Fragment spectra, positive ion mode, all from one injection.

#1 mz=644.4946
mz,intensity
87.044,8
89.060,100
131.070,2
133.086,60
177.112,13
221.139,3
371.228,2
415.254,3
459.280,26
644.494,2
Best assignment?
Level 3: related to the [M+NH4]+ ion of Polidocanol, CCCCCCCCCCCCOCCOCCOCCOCCOCCOCCOCCOCCOCCO, with +C2H4O (+44.0262 Da). Ion C32H70NO11+, neutral C32H66O11. The scaffold is a hypothesis. RT 11.8 min.
Peak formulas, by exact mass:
  644.494 precursor
  459.280 C20H43O11+
  415.254 C18H39O10+
  371.228 C16H35O9+
  221.139 C10H21O5+
  131.070 C6H11O3+
  89.060 C4H9O2+
  87.044 C4H7O2+

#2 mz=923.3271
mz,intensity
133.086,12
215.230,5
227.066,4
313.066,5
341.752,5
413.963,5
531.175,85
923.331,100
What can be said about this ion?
Not annotated. RT 11.8 min.

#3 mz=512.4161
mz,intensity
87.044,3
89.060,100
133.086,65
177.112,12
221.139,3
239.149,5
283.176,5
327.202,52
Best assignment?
Ion C26H58NO8+, likely [M+NH4]+ of C26H54O8; structure open. Likely class: Organooxygen compounds. Estimated probability 0.96. RT 11.9 min.
Peak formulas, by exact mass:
  327.202 C14H31O8+
  283.176 C12H27O7+
  239.149 C10H23O6+
  89.060 C4H9O2+
Candidates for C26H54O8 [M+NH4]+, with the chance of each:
  Dodecylheptaglycol, CCCCCCCCCCCCOCCOCCOCCOCCOCCOCCOCCO 0.30
  CCCCCCCCCCC(C)OCCOCCOCCOCCOCCOCCOCCO (in silico) 0.05
  not listed 0.65

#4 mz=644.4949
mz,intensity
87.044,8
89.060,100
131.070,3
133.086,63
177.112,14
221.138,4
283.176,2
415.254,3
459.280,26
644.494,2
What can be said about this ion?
Level 3: related to the [M+NH4]+ ion of Polidocanol, CCCCCCCCCCCCOCCOCCOCCOCCOCCOCCOCCOCCOCCO, with +C2H4O (+44.0262 Da). That gives C32H66O11 ([M+NH4]+). The scaffold is a hypothesis. RT 11.9 min.
Peak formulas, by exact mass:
  644.494 precursor
  459.280 C20H43O11+
  415.254 C18H39O10+
  283.176 C12H27O7+
  221.138 C10H21O5+
  131.070 C6H11O3+
  89.060 C4H9O2+
  87.044 C4H7O2+

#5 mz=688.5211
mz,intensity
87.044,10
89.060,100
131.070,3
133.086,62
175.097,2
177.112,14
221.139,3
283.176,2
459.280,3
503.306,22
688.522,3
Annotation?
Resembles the [M+NH4]+ spectrum of Polidocanol (CCCCCCCCCCCCOCCOCCOCCOCCOCCOCCOCCOCCOCCO, m/z 600.4681); the precursor differs by +C4H8O2. That gives C34H70O12 ([M+NH4]+). The scaffold is a hypothesis. RT 11.9 min.
Peak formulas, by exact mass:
  688.522 precursor
  503.306 C22H47O12+
  459.280 C20H43O11+
  283.176 C12H27O7+
  221.139 C10H21O5+
  175.097 C8H15O4+
  131.070 C6H11O3+
  89.060 C4H9O2+
  87.044 C4H7O2+

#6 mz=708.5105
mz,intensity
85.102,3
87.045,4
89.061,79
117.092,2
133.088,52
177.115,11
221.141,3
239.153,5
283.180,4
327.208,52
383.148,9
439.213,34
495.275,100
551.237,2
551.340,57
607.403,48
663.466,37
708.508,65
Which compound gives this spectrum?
Unknown. RT 11.9 min.

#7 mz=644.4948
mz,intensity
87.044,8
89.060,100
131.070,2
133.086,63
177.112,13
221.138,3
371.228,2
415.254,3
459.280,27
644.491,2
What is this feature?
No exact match. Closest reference: Polidocanol, CCCCCCCCCCCCOCCOCCOCCOCCOCCOCCOCCOCCOCCO ([M+NH4]+ 600.4681), shifted by +44.0262 (+C2H4O). That gives C32H66O11 ([M+NH4]+). The formula is firmer than the structure. RT 11.9 min.
Peak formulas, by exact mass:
  644.491 precursor
  459.280 C20H43O11+
  415.254 C18H39O10+
  371.228 C16H35O9+
  221.138 C10H21O5+
  131.070 C6H11O3+
  89.060 C4H9O2+
  87.044 C4H7O2+

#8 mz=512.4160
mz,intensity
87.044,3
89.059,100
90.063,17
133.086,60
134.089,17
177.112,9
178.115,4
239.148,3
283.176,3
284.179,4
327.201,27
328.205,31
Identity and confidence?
Ion C26H58NO8+, likely [M+NH4]+ of C26H54O8; structure open. Likely class: Organooxygen compounds. Estimated probability 0.93. RT 11.9 min.
Peak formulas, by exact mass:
  327.201 C14H31O8+
  89.059 C4H9O2+
Candidates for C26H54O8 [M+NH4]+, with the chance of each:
  Dodecylheptaglycol, CCCCCCCCCCCCOCCOCCOCCOCCOCCOCCOCCO 0.30
  CCCCCCCCCCC(C)OCCOCCOCCOCCOCCOCCOCCO (in silico) 0.05
  not listed 0.65

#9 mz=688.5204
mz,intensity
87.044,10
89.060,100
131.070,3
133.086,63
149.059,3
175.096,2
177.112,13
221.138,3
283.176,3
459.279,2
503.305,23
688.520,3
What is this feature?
Level 3: related to the [M+NH4]+ ion of Polidocanol, CCCCCCCCCCCCOCCOCCOCCOCCOCCOCCOCCOCCOCCO, with +C4H8O2 (+88.0524 Da). That gives C34H70O12 ([M+NH4]+). The link is tentative. RT 12.0 min.
Peak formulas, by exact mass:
  688.520 precursor
  503.305 C22H47O12+
  459.279 C20H43O11+
  283.176 C12H27O7+
  221.138 C10H21O5+
  175.096 C8H15O4+
  131.070 C6H11O3+
  89.060 C4H9O2+
  87.044 C4H7O2+

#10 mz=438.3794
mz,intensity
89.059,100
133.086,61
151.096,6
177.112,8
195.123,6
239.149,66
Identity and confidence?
Ion C23H52NO6+, likely [M+NH4]+ of C23H48O6; structure open. Likely class: Organooxygen compounds. Estimated probability 0.90. RT 12.0 min.
Peak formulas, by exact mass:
  239.149 C10H23O6+
  195.123 C8H19O5+
  151.096 C6H15O4+
Candidates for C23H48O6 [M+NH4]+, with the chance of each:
  2-[2-[2-[2-(2-tridecoxyethoxy)ethoxy]ethoxy]ethoxy]ethanol, CCCCCCCCCCCCCOCCOCCOCCOCCOCCO 0.13
  CCCCCCCCCCCC(C)OCCOCCOCCOCCOCCO (in silico) 0.08
  CCCCCCCC(CCCCC)OCCOCCOCCOCCOCCO 0.03
  not listed 0.76

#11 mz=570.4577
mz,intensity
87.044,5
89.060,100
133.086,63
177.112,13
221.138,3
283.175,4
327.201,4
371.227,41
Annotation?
Ion C29H64NO9+, likely [M+NH4]+ of C29H60O9; structure open. Likely class: Organooxygen compounds. Estimated probability 0.96. RT 12.0 min.
Peak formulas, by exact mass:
  371.227 C16H35O9+
  327.201 C14H31O8+
  89.060 C4H9O2+
  87.044 C4H7O2+
Candidates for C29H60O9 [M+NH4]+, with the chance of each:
  CCCCCCCCCCCC(C)OCCOCCOCCOCCOCCOCCOCCOCCO 0.26
  CCCCCCCCCCCCCOCCOCCOCCOCCOCCOCCOCCOCCO 0.14
  CCCCCCCCCCC(CC)OCCOCCOCCOCCOCCOCCOCCOCCO (in silico) 0.04
  CCCCCCC(CCCCCC)OCCOCCOCCOCCOCCOCCOCCOCCO (in silico) 0.03
  not listed 0.53

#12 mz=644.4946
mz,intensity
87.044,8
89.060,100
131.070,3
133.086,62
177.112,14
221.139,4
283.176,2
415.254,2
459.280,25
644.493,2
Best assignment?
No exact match. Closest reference: Polidocanol, CCCCCCCCCCCCOCCOCCOCCOCCOCCOCCOCCOCCOCCO ([M+NH4]+ 600.4681), shifted by +44.0262 (+C2H4O). So [M+NH4]+ of C32H66O11. Treat the relationship as a lead only. RT 12.0 min.
Peak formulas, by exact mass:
  644.493 precursor
  459.280 C20H43O11+
  415.254 C18H39O10+
  283.176 C12H27O7+
  221.139 C10H21O5+
  131.070 C6H11O3+
  89.060 C4H9O2+
  87.044 C4H7O2+

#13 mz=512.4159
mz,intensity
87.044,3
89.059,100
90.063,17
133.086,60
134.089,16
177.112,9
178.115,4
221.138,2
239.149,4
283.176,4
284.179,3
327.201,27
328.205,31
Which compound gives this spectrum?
Ion C26H58NO8+, likely [M+NH4]+ of C26H54O8; structure open. Likely class: Organooxygen compounds. Estimated probability 0.93. RT 12.0 min.
Peak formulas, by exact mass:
  327.201 C14H31O8+
  89.059 C4H9O2+
Candidates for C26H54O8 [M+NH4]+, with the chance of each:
  Dodecylheptaglycol, CCCCCCCCCCCCOCCOCCOCCOCCOCCOCCOCCO 0.30
  CCCCCCCCCCC(C)OCCOCCOCCOCCOCCOCCOCCO (in silico) 0.05
  not listed 0.65

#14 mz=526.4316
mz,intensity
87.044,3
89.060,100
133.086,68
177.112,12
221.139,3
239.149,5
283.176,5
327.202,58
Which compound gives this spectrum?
Ion C27H60NO8+, likely [M+NH4]+ of C27H56O8; structure open. Likely class: Organooxygen compounds. Estimated probability 0.99. RT 12.0 min.
Peak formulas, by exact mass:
  327.202 C14H31O8+
  283.176 C12H27O7+
  239.149 C10H23O6+
Candidates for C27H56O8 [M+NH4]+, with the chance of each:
  CCCCCCCCCCCCCOCCOCCOCCOCCOCCOCCOCCO 0.19
  CCCCCCCCCCCC(C)OCCOCCOCCOCCOCCOCCOCCO (in silico) 0.10
  not listed 0.71

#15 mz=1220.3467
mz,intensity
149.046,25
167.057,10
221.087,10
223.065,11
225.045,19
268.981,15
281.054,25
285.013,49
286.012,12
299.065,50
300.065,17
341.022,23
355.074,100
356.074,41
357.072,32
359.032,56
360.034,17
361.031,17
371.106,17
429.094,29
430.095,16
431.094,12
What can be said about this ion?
No annotation. RT 12.0 min.

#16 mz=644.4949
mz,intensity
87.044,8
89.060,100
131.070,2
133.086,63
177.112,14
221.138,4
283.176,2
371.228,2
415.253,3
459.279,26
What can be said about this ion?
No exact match. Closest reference: Polidocanol, CCCCCCCCCCCCOCCOCCOCCOCCOCCOCCOCCOCCOCCO ([M+NH4]+ 600.4681), shifted by +44.0262 (+C2H4O). Formula C32H66O11, [M+NH4]+. Treat the relationship as a lead only. RT 12.1 min.
Peak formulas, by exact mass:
  459.279 C20H43O11+
  415.253 C18H39O10+
  371.228 C16H35O9+
  283.176 C12H27O7+
  221.138 C10H21O5+
  131.070 C6H11O3+
  89.060 C4H9O2+
  87.044 C4H7O2+

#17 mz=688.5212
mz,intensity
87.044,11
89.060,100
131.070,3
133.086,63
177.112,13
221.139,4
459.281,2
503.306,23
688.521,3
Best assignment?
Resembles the [M+NH4]+ spectrum of Polidocanol (CCCCCCCCCCCCOCCOCCOCCOCCOCCOCCOCCOCCOCCO, m/z 600.4681); the precursor differs by +C4H8O2. Ion C34H74NO12+, neutral C34H70O12. The scaffold is a hypothesis. RT 12.1 min.
Peak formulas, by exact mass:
  688.521 precursor
  503.306 C22H47O12+
  459.281 C20H43O11+
  221.139 C10H21O5+
  131.070 C6H11O3+
  89.060 C4H9O2+
  87.044 C4H7O2+

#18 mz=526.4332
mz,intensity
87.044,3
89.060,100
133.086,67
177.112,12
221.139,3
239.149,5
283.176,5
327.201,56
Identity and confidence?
Ion C27H60NO8+, likely [M+NH4]+ of C27H56O8; structure open. Likely class: Organooxygen compounds. Estimated probability 0.99. RT 12.1 min.
Peak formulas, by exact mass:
  327.201 C14H31O8+
  283.176 C12H27O7+
  239.149 C10H23O6+
Candidates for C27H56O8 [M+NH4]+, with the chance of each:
  CCCCCCCCCCCCCOCCOCCOCCOCCOCCOCCOCCO 0.19
  CCCCCCCCCCCC(C)OCCOCCOCCOCCOCCOCCOCCO (in silico) 0.10
  not listed 0.71

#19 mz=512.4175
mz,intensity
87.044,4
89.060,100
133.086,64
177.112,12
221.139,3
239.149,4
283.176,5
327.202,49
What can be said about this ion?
Ion C26H58NO8+, likely [M+NH4]+ of C26H54O8; structure open. Likely class: Organooxygen compounds. Estimated probability 0.96. RT 12.1 min.
Peak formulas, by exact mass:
  327.202 C14H31O8+
  283.176 C12H27O7+
  239.149 C10H23O6+
  89.060 C4H9O2+
Candidates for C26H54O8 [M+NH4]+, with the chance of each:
  Dodecylheptaglycol, CCCCCCCCCCCCOCCOCCOCCOCCOCCOCCOCCO 0.30
  CCCCCCCCCCC(C)OCCOCCOCCOCCOCCOCCOCCO (in silico) 0.05
  not listed 0.65

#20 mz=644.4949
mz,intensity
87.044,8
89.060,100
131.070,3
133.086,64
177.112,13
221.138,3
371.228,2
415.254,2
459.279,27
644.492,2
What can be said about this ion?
Level 3: related to the [M+NH4]+ ion of Polidocanol, CCCCCCCCCCCCOCCOCCOCCOCCOCCOCCOCCOCCOCCO, with +C2H4O (+44.0262 Da). Likely C32H66O11, observed as [M+NH4]+. The formula is firmer than the structure. RT 12.1 min.
Peak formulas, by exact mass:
  644.492 precursor
  459.279 C20H43O11+
  415.254 C18H39O10+
  371.228 C16H35O9+
  221.138 C10H21O5+
  131.070 C6H11O3+
  89.060 C4H9O2+
  87.044 C4H7O2+

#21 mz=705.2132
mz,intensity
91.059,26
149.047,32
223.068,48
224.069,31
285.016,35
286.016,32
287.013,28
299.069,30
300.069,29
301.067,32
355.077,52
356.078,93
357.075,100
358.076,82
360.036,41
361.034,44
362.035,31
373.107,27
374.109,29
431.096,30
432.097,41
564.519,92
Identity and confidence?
No annotation. RT 12.1 min.

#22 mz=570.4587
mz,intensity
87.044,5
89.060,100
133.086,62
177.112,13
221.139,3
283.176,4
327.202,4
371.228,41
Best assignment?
Ion C29H64NO9+, likely [M+NH4]+ of C29H60O9; structure open. Likely class: Organooxygen compounds. Estimated probability 0.96. RT 12.1 min.
Peak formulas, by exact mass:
  371.228 C16H35O9+
  283.176 C12H27O7+
  89.060 C4H9O2+
  87.044 C4H7O2+
Candidates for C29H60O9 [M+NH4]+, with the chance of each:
  CCCCCCCCCCCC(C)OCCOCCOCCOCCOCCOCCOCCOCCO 0.26
  CCCCCCCCCCCCCOCCOCCOCCOCCOCCOCCOCCOCCO 0.14
  CCCCCCCCCCC(CC)OCCOCCOCCOCCOCCOCCOCCOCCO (in silico) 0.04
  CCCCCCC(CCCCCC)OCCOCCOCCOCCOCCOCCOCCOCCO (in silico) 0.03
  not listed 0.53

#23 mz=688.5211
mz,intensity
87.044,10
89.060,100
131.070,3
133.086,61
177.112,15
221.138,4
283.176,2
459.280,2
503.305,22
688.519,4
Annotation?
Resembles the [M+NH4]+ spectrum of Polidocanol (CCCCCCCCCCCCOCCOCCOCCOCCOCCOCCOCCOCCOCCO, m/z 600.4681); the precursor differs by +C4H8O2. Likely C34H70O12, observed as [M+NH4]+. The formula is firmer than the structure. RT 12.1 min.
Peak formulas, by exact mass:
  688.519 precursor
  503.305 C22H47O12+
  459.280 C20H43O11+
  221.138 C10H21O5+
  131.070 C6H11O3+
  89.060 C4H9O2+
  87.044 C4H7O2+

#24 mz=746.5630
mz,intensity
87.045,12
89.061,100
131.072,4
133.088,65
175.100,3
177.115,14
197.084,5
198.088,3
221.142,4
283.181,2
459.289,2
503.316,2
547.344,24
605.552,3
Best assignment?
Unassigned. RT 12.1 min.

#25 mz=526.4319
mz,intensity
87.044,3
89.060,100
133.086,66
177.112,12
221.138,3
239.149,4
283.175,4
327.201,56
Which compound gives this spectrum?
Ion C27H60NO8+, likely [M+NH4]+ of C27H56O8; structure open. Likely class: Organooxygen compounds. Estimated probability 0.99. RT 12.2 min.
Peak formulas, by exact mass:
  327.201 C14H31O8+
  239.149 C10H23O6+
Candidates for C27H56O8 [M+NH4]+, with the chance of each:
  CCCCCCCCCCCCCOCCOCCOCCOCCOCCOCCOCCO 0.19
  CCCCCCCCCCCC(C)OCCOCCOCCOCCOCCOCCOCCO (in silico) 0.10
  not listed 0.71

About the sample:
Mass spectrometer: Orbitrap ID-X
Method: Orbitrap ID-X LC-MS/MS
Run type: blank
Study: Non-targeted LC-MS/MS of culture extract of heterologous lasso peptide production strains
Tags: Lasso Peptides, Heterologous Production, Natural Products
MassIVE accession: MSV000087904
